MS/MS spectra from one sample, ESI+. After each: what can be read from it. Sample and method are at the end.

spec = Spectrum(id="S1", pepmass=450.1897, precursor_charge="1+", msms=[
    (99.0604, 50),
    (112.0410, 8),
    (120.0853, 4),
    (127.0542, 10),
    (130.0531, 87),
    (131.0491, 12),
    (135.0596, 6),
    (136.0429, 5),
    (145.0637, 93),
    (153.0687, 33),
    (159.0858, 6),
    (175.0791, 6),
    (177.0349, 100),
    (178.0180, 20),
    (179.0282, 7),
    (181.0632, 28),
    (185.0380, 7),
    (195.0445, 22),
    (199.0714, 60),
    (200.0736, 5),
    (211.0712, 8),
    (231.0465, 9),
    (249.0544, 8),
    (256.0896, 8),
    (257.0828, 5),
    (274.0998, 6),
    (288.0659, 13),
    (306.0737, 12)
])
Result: Likely formula C18H31N3O8S ([M+H]+, ion C18H32N3O8S+). Likely class: Carboxylic acids and derivatives. It comes off at 172 s.
Peaks:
- 120.0853 = C5H14NS+
- 127.0542 = C10H7+
- 130.0531 = C8H6N2+•
- 131.0491 = C9H7O+
- 135.0596 = C4H11N2OS+
- 136.0429 = C4H10NO2S+
- 145.0637 = C8H7N3+•
- 175.0791 = C8H15O2S+
- 178.0180 = C5H8NO4S+
- 179.0282 = C8H7N2OS+
- 181.0632 = C11H7N3+•
- 185.0380 = C7H9N2O2S+
- 199.0714 = C8H11N2O4+
- 211.0712 = C9H11N2O4+
- 249.0544 = C8H13N2O5S+
- 288.0659 = C10H14N3O5S+ loss of C8H18O3

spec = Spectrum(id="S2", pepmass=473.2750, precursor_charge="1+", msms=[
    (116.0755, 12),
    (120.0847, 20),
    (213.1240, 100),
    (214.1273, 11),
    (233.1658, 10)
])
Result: Composition C25H37N4O5+; not identified further. It comes off at 179 s.
Peaks:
- 213.1240 = C10H17N2O3+
- 233.1658 = C14H21N2O+

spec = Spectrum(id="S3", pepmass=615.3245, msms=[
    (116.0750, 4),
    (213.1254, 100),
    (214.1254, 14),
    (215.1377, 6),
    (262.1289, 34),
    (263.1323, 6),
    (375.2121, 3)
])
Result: No annotation. It comes off at 180 s.

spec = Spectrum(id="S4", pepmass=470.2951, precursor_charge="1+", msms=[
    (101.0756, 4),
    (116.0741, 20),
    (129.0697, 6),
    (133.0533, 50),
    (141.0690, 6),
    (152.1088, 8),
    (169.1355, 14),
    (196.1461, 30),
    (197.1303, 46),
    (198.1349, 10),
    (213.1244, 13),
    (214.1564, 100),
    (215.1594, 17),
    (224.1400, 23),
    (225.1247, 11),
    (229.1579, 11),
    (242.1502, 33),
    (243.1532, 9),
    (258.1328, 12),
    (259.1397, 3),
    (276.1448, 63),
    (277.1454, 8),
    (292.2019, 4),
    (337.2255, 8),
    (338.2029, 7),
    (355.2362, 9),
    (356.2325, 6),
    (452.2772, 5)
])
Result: Likely formula C22H39N5O6 ([M+H]+, ion C22H40N5O6+). It comes off at 189 s.
Peaks:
- 129.0697 = C10H9+
- 133.0533 = C8H7NO+•
- 152.1088 = C9H14NO+
- 169.1355 = C9H17N2O+
- 196.1461 = C10H18N3O+
- 197.1303 = C10H17N2O2+
- 213.1244 = C10H17N2O3+
- 214.1564 = C10H20N3O2+
- 224.1400 = C11H18N3O2+
- 225.1247 = C11H17N2O3+
- 229.1579 = C14H19N3+•
- 242.1502 = C11H20N3O3+
- 258.1328 = C10H18N4O4+•
- 276.1448 = C12H22NO6+ loss of C10H18N4
- 337.2255 = C17H29N4O3+ loss of C5H11NO3
- 338.2029 = C12H28N5O6+ loss of C10H12
- 355.2362 = C17H31N4O4+ loss of C5H9NO2
Possible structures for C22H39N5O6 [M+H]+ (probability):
- Gln-Leu-Leu-Pro, CC(C)CC(NC(=O)C(N)CCC(N)=O)C(=O)NC(CC(C)C)C(=O)N1CCCC1C(=O)O (0.09)
- CCC(C)C(NC(=O)C(N)CCC(N)=O)C(=O)NC(CC(C)C)C(=O)N1CCCC1C(=O)O (in silico) (0.03)
- other (0.88)

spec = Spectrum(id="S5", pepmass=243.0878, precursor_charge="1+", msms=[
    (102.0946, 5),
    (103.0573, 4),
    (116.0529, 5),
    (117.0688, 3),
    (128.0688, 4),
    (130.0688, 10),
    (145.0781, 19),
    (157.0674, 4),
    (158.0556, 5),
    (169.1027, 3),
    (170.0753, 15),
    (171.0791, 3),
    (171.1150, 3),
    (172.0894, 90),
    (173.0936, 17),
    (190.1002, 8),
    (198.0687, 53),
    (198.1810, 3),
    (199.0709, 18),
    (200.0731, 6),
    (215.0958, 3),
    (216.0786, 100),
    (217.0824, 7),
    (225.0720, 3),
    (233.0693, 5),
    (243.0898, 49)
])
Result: C12H10N4O2, seen as [M+H]+. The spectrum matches lumichrome, Cc1cc2nc3nc(O)nc(O)c3nc2cc1C (MSI level 2). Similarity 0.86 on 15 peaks. It comes off at 200 s.
Peaks:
- 216.0786 = C11H10N3O2+ loss of HCN
- 243.0898 = C12H11N4O2+ (precursor)

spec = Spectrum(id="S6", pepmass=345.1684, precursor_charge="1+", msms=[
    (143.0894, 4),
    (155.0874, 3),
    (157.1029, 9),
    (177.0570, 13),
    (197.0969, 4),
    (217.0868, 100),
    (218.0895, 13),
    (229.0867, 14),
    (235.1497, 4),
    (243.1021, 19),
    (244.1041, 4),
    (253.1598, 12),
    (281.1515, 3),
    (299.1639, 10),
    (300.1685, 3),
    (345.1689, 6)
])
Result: Likely formula C20H24O5 ([M+H]+, ion C20H25O5+). Likely class: Prenol lipids. It comes off at 271 s.
Peaks:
- 157.1029 = C12H13+ loss of C8H12O5
- 197.0969 = C14H13O+ loss of C6H12O4
- 217.0868 = C13H13O3+ loss of C7H12O2
- 229.0867 = C14H13O3+ loss of C6H12O2
- 235.1497 = C18H19+ loss of C2H6O5
- 243.1021 = C15H15O3+ loss of C5H10O2
- 253.1598 = C18H21O+ loss of C2H4O4
- 299.1639 = C19H23O3+ loss of CH2O2
- 345.1689 = C20H25O5+ (precursor)
Possible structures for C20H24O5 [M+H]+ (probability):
- CC(C(=O)O)c1ccc2c(c1)C(=O)CC1C(C)(C(=O)O)CCCC21C (in silico) (0.19)
- CC1(C(=O)O)CCCC2(C)C3=C(CCC12)C(=O)C1=C(CC3)C(=O)OC1 (0.05)
- other (0.76)

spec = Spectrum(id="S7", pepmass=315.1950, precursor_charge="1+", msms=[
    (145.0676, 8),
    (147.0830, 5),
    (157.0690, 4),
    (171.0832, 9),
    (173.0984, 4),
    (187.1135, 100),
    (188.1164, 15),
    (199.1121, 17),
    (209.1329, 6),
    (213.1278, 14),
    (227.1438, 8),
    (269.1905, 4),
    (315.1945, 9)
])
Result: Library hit: 1,4a-dimethyl-9-oxo-7-propan-2-yl-3,4,10,10a-tetrahydro-2H-phenanthrene-1-carboxylic acid; C20H26O3; [M+H]+; CC(C)c1ccc2c(c1)C(=O)CC1C(C)(C(=O)O)CCCC21C. Compound class: Prenol lipids. It comes off at 349 s.
Peaks:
- 187.1135 = C13H15O+ loss of C7H12O2
- 199.1121 = C14H15O+ loss of C6H12O2
- 209.1329 = C16H17+ loss of C4H10O3
- 213.1278 = C15H17O+ loss of C5H10O2
- 227.1438 = C16H19O+ loss of C4H8O2
- 269.1905 = C19H25O+ loss of CH2O2
- 315.1945 = C20H27O3+ (precursor)

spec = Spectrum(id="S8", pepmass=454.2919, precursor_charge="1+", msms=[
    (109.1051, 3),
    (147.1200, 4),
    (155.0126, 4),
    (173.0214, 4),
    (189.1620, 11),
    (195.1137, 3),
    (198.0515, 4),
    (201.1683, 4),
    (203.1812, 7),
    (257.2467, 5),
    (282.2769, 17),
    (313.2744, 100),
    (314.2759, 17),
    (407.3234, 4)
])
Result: Fragments are those of a lysophosphatidylethanolamine. Mass fits LPE 16:0, C21H44NO7P, as [M+H]+. It comes off at 358 s.
Peaks:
- 173.0214 = C3H10O6P+
- 203.1812 = C15H23+
- 313.2744 = C19H37O3+ loss of C2H8NO4P

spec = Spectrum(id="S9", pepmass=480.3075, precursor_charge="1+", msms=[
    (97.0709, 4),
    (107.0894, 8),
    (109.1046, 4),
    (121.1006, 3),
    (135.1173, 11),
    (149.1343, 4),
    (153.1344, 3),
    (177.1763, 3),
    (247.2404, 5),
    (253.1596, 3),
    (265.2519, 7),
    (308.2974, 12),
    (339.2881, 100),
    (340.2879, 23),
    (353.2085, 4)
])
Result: lysophosphatidylethanolamine; LPE 18:1; C23H46NO7P; [M+H]+. It comes off at 361 s.
Peaks:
- 135.1173 = C10H15+
- 308.2974 = C20H38NO+ loss of C3H9O6P
- 340.2879 = C20H38NO3+ loss of C3H9O4P
- 353.2085 = C16H34O6P+ loss of C7H13NO

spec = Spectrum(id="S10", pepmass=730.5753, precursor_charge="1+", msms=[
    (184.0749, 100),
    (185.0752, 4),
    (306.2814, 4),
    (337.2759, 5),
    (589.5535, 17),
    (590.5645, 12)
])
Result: Composition C41H81NO7P+; not identified further. It comes off at 412 s.
Peaks:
- 184.0749 = C5H15NO4P+
- 337.2759 = C21H37O3+
- 590.5645 = C35H77NO3P+ loss of C6H4O4

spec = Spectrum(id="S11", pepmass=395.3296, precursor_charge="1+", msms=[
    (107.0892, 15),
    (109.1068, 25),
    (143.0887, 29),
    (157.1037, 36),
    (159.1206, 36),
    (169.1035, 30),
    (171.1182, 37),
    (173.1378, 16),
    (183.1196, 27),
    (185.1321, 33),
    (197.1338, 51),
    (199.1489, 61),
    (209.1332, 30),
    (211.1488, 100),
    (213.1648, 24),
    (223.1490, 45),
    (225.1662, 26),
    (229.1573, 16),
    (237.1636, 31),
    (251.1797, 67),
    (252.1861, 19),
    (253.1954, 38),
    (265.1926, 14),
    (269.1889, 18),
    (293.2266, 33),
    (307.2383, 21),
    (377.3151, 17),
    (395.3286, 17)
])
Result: Composition C28H43O+; not identified further. Likely class: Steroids and steroid derivatives. It comes off at 429 s.
Peaks:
- 171.1182 = C13H15+
- 197.1338 = C15H17+ loss of C13H26O
- 199.1489 = C15H19+ loss of C13H24O
- 209.1332 = C16H17+ loss of C12H26O
- 211.1488 = C16H19+ loss of C12H24O
- 213.1648 = C16H21+ loss of C12H22O
- 223.1490 = C17H19+ loss of C11H24O
- 225.1662 = C17H21+ loss of C11H22O
- 237.1636 = C18H21+ loss of C10H22O
- 251.1797 = C19H23+ loss of C9H20O
- 253.1954 = C19H25+ loss of C9H18O
- 293.2266 = C22H29+ loss of C6H14O
- 395.3286 = C28H43O+ (precursor)

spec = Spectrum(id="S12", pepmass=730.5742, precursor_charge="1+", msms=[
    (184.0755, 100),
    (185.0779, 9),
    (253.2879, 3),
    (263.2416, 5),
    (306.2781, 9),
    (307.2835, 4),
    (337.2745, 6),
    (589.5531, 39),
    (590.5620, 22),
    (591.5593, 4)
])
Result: Composition C41H81NO7P+; not identified further. Likely class: Glycerophospholipids. It comes off at 449 s.
Peaks:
- 337.2745 = C21H37O3+

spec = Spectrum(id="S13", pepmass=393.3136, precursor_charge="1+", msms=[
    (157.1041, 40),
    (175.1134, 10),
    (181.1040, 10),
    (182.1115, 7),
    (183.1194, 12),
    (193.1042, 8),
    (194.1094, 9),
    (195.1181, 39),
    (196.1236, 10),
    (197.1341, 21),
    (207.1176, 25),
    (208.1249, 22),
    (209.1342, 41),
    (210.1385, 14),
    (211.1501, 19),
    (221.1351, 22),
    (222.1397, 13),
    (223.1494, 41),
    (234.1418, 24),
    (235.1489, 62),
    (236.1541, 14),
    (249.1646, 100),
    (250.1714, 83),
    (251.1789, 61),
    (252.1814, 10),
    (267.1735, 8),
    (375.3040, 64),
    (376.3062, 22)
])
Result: Ion formula probably C28H41O+. It comes off at 476 s.
Peaks:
- 175.1134 = C12H15O+
- 195.1181 = C15H15+ loss of C13H26O
- 197.1341 = C15H17+ loss of C13H24O
- 207.1176 = C16H15+ loss of C12H26O
- 208.1249 = C16H16+•
- 209.1342 = C16H17+ loss of C12H24O
- 211.1501 = C16H19+ loss of C12H22O
- 221.1351 = C17H17+ loss of C11H24O
- 223.1494 = C17H19+ loss of C11H22O
- 234.1418 = C18H18+•
- 235.1489 = C18H19+ loss of C10H22O
- 249.1646 = C19H21+ loss of C9H20O
- 250.1714 = C19H22+•
- 375.3040 = C28H39+ loss of H2O

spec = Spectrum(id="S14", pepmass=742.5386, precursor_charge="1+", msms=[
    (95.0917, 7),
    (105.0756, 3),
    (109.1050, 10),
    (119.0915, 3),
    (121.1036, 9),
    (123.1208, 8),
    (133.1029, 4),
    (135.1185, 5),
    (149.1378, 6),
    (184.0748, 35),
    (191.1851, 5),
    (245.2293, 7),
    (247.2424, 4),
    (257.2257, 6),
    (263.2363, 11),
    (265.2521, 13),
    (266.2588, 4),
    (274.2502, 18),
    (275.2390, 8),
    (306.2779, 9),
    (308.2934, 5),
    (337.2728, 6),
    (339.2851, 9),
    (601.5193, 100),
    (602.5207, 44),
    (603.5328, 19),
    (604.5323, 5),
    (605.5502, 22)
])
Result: Composition C41H77NO8P+; not identified further. Likely class: Glycerophospholipids. It comes off at 495 s.
Peaks:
- 133.1029 = C10H13+
- 135.1185 = C10H15+
- 184.0748 = C5H15NO4P+
- 245.2293 = C18H29+
- 275.2390 = C19H31O+
- 601.5193 = C39H69O4+ loss of C2H8NO4P
- 604.5323 = C38H70NO4+ loss of C3H7O4P
- 605.5502 = C39H73O4+ loss of C2H4NO4P

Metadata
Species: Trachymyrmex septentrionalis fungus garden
Mass spectrometer: maXis
Study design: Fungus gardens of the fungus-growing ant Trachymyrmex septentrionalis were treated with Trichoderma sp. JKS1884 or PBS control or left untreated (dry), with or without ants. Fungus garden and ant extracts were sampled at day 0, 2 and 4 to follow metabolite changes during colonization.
Extract: dichloromethane:methanol 2:1
Material: fungus garden
Time: day 4
Treatment: untreated (dry)
Title: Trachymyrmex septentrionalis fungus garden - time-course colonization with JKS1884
